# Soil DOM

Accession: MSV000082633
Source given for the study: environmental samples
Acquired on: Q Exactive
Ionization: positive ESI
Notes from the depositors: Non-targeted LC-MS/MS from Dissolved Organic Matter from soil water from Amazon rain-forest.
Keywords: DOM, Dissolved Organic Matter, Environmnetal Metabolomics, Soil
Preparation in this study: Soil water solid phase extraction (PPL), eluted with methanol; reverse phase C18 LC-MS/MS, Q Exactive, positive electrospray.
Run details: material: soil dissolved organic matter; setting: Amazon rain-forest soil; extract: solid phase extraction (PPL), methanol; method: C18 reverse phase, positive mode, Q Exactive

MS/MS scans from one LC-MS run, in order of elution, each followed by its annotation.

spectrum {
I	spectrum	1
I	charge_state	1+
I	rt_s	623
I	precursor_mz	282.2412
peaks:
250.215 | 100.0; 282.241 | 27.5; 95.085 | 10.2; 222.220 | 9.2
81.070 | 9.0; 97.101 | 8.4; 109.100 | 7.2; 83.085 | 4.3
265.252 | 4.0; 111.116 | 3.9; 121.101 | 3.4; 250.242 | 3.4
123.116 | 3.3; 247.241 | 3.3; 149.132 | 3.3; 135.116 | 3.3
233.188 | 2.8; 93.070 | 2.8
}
Ion formula C17H32NO2+; adduct and structure open.
Peaks:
- 282.241 C17H32NO2+ precursor
- 250.215 C16H28NO+ (loss of CH4O)
- 222.220 C15H28N+ (loss of C2H4O2)
- 109.100 C8H13+ (loss of C9H19NO2)
- 97.101 C7H13+ (loss of C10H19NO2)
- 95.085 C7H11+ (loss of C10H21NO2)
- 83.085 C6H11+ (loss of C11H21NO2)
- 81.070 C6H9+

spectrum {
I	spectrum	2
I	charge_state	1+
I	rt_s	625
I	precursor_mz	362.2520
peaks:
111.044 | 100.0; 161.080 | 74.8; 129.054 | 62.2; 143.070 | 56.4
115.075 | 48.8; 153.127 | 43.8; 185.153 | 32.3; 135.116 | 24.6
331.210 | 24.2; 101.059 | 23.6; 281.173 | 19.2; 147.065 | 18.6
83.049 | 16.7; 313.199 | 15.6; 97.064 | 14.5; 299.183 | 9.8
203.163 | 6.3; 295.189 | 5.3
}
Ion formula C18H36NO6+; adduct and structure open. Class: Fatty Acyls.
Peaks:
- 331.210 C17H31O6+ (loss of CH5N)
- 313.199 C17H29O5+ (loss of CH7NO)
- 299.183 C16H27O5+ (loss of C2H9NO)
- 295.189 C17H27O4+ (loss of CH9NO2)
- 281.173 C16H25O4+ (loss of C2H11NO2)
- 203.163 C11H23O3+ (loss of C7H13NO3)
- 185.153 C11H21O2+ (loss of C7H15NO4)
- 161.080 C7H13O4+
- 153.127 C10H17O+
- 147.065 C6H11O4+
- 143.070 C7H11O3+
- 135.116 C10H15+
- 129.054 C6H9O3+
- 115.075 C6H11O2+
- 111.044 C6H7O2+
- 101.059 C5H9O2+
- 97.064 C6H9O+
- 83.049 C5H7O+

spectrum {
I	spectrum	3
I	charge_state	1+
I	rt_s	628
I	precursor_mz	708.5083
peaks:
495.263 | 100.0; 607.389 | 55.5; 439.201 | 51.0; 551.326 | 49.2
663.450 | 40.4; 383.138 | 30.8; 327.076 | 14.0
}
No annotation.

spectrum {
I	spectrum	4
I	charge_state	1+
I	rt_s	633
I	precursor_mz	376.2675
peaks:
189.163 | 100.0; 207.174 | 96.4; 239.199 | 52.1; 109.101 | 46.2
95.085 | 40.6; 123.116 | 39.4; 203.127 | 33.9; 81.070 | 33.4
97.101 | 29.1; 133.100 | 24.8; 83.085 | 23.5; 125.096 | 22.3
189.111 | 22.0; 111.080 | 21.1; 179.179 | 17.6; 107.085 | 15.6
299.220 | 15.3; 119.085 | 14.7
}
C19H38NO6+; most likely C19H34O6 as [M+NH4]+. No structure assigned. Class: Fatty Acyls.
Peaks:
- 299.220 C17H31O4+ (loss of C2H7NO2)
- 239.199 C15H27O2+ (loss of C4H11NO4)
- 203.127 C10H19O4+ (loss of C9H19NO2)
- 189.163 C14H21+ (loss of C5H17NO6)
- 189.111 C9H17O4+ (loss of C10H21NO2)
- 179.179 C13H23+ (loss of C6H15NO6)
- 133.100 C10H13+
- 125.096 C8H13O+
- 123.116 C9H15+
- 119.085 C9H11+
- 111.080 C7H11O+
- 109.101 C8H13+
- 107.085 C8H11+
- 97.101 C7H13+
- 95.085 C7H11+
- 83.085 C6H11+
- 81.070 C6H9+

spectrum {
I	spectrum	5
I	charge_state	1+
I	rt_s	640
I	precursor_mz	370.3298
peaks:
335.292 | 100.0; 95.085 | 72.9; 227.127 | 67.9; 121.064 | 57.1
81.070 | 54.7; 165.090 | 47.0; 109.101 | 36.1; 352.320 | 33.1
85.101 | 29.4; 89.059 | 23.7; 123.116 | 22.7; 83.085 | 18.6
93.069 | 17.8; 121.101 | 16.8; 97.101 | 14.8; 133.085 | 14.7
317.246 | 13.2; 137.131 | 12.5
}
Ion formula C22H44NO3+; adduct and structure open.
Peaks:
- 352.320 C22H42NO2+ (loss of H2O)
- 335.292 C22H39O2+ (loss of H2O + NH3)
- 165.090 C10H13O2+
- 137.131 C10H17+
- 123.116 C9H15+
- 121.101 C9H13+
- 121.064 C8H9O+
- 109.101 C8H13+
- 97.101 C7H13+
- 95.085 C7H11+
- 93.069 C7H9+
- 85.101 C6H13+
- 83.085 C6H11+
- 81.070 C6H9+
